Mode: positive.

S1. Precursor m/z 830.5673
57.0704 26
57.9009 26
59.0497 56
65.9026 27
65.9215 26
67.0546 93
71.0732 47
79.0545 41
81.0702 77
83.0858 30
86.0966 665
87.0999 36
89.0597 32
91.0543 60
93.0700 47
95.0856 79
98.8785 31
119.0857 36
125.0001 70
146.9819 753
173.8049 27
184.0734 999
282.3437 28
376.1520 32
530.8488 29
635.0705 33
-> Composition C46H82NNaO8P+; not identified further. tR 448 s.
Assigned peaks: 146.9819 C2H5NaO4P+; 95.0856 C7H11+; 93.0700 C7H9+; 91.0543 C7H7+; 86.0966 C5H12N+; 81.0702 C6H9+; 79.0545 C6H7+; 67.0546 C5H7+; 59.0497 C3H7O+

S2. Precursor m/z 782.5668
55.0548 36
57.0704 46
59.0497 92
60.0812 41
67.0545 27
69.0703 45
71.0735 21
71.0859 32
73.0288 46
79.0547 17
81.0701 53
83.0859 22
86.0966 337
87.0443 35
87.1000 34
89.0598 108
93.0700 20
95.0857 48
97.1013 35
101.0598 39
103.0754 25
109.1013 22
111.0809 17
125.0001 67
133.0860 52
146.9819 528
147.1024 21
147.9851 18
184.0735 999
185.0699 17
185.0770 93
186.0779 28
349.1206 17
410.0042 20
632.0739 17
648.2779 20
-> Composition C42H82NNaO8P+; not identified further. tR 386 s.
Assigned peaks: 146.9819 C2H5NaO4P+; 95.0857 C7H11+; 86.0966 C5H12N+; 81.0701 C6H9+; 73.0288 C3H5O2+; 69.0703 C5H9+; 60.0812 C3H10N+; 59.0497 C3H7O+; 57.0704 C4H9+

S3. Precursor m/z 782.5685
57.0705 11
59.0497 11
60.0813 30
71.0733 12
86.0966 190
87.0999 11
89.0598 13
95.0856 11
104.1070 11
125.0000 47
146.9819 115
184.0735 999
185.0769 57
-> Composition C42H82NNaO8P+; not identified further. Likely class: Glycerophospholipids. tR 430 s.
Assigned peaks: 146.9819 C2H5NaO4P+; 86.0966 C5H12N+

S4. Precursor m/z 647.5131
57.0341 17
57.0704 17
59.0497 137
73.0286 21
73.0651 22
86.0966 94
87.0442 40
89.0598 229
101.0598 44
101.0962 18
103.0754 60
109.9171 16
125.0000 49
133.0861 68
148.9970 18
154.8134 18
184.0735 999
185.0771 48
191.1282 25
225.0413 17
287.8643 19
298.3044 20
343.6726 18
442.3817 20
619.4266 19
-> [M+H]+ of SM 30:1;O2, C35H71N2O6P (rule-based lipid annotation). Only the total of carbons and double bonds is known. tR 400 s.
Assigned peaks: 184.0735 C5H15NO4P+; 125.0000 C2H6O4P+; 103.0754 C5H11O2+; 101.0598 C5H9O2+; 87.0442 C4H7O2+; 86.0966 C5H12N+; 59.0497 C3H7O+

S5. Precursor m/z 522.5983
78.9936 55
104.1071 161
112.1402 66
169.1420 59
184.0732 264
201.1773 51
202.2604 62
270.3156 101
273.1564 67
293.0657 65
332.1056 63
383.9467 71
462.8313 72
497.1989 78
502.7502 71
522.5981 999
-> Unknown. tR 436 s.

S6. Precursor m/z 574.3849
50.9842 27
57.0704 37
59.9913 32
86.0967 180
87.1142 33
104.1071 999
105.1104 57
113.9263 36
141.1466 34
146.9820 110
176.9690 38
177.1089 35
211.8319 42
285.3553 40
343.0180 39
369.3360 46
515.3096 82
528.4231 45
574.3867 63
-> C28H58NNaO7P+; most likely C28H58NO7P as [M+Na]+. No structure assigned. Likely class: Glycerophospholipids. tR 369 s.
Assigned peaks: 574.3867 C28H58NNaO7P+ (precursor); 369.3360 C23H45O3+; 146.9820 C2H5NaO4P+; 104.1071 C5H14NO+; 86.0967 C5H12N+

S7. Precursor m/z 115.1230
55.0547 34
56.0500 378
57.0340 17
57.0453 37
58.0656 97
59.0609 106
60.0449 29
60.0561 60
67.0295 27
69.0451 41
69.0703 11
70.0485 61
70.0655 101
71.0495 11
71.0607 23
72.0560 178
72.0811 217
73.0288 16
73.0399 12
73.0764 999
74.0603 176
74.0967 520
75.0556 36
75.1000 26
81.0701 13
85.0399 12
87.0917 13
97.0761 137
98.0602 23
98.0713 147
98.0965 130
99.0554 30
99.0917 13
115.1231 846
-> Composition C6H15N2+; not identified further. tR 486 s.
Assigned peaks: 115.1231 C6H15N2+ (precursor); 98.0965 C6H12N+; 74.0967 C4H12N+; 73.0764 C3H9N2+; 72.0811 C4H10N+; 70.0655 C4H8N+; 59.0609 C2H7N2+; 58.0656 C3H8N+; 56.0500 C3H6N+

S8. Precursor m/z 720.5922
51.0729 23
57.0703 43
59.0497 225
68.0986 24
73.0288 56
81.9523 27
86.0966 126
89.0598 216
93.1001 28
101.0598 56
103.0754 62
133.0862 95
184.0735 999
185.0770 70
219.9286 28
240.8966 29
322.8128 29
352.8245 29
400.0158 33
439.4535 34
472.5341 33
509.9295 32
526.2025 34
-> Level 3: PC O-32:0 | C40H82NO7P | [M+H]+. Sum composition; the individual chains are not resolved. tR 423 s.
Assigned peaks: 184.0735 C5H15NO4P+; 103.0754 C5H11O2+; 101.0598 C5H9O2+; 86.0966 C5H12N+; 73.0288 C3H5O2+; 59.0497 C3H7O+; 57.0703 C4H9+

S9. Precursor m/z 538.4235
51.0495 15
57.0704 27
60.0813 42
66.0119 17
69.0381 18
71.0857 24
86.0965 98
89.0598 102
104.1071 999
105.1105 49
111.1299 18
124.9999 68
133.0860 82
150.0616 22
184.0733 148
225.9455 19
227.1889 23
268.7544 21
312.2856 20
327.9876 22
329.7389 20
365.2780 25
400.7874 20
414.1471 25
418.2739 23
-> Composition C28H61NO6P+; not identified further. tR 379 s.
Assigned peaks: 184.0733 C5H15NO4P+; 124.9999 C2H6O4P+; 104.1071 C5H14NO+; 86.0965 C5H12N+; 60.0813 C3H10N+

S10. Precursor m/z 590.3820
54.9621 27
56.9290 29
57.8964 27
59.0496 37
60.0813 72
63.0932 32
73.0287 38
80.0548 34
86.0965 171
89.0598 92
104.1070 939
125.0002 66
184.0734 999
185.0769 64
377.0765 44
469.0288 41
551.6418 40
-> C30H57NO8P+; most likely C30H56NO8P as [M+H]+. No structure assigned. Likely class: Glycerophospholipids. tR 324 s.
Ranked candidates for C30H56NO8P [M+H]+: CCCCCc1oc(CCCCCCCCCCC(=O)OCC(O)COP(=O)([O-])OCC[N+](C)(C)C)c(C)c1C (in silico), p=14%; CCCCCc1oc(CCCCCCCCCCC(=O)OC(CO)COP(=O)([O-])OCC[N+](C)(C)C)c(C)c1C (in silico), p=6%; not listed, p=80%
Assigned peaks: 184.0734 C5H15NO4P+; 125.0002 C2H6O4P+; 104.1070 C5H14NO+; 86.0965 C5H12N+; 60.0813 C3H10N+

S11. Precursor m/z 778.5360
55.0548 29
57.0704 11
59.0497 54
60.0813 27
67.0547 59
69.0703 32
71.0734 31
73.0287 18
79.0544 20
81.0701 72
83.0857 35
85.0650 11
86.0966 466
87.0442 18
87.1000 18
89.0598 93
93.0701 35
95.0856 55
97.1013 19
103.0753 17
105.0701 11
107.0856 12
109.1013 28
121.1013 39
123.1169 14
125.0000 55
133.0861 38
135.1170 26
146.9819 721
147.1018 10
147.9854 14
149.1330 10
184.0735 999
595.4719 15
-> Composition C42H78NNaO8P+; not identified further. tR 389 s.
Assigned peaks: 146.9819 C2H5NaO4P+; 95.0856 C7H11+; 86.0966 C5H12N+; 81.0701 C6H9+; 67.0547 C5H7+; 59.0497 C3H7O+

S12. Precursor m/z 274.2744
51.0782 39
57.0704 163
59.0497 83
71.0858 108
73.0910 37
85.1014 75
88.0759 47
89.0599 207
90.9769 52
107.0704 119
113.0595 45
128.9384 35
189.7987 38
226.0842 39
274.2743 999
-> Composition C16H36NO2+; not identified further. tR 357 s.
Assigned peaks: 274.2743 C16H36NO2+ (precursor); 88.0759 C4H10NO+; 85.1014 C6H13+; 71.0858 C5H11+; 59.0497 C3H7O+; 57.0704 C4H9+

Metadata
Species: Mus musculus
Instrument: Q Exactive
This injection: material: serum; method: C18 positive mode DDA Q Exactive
Data set: Maternal Infant Mouse Antibiotics
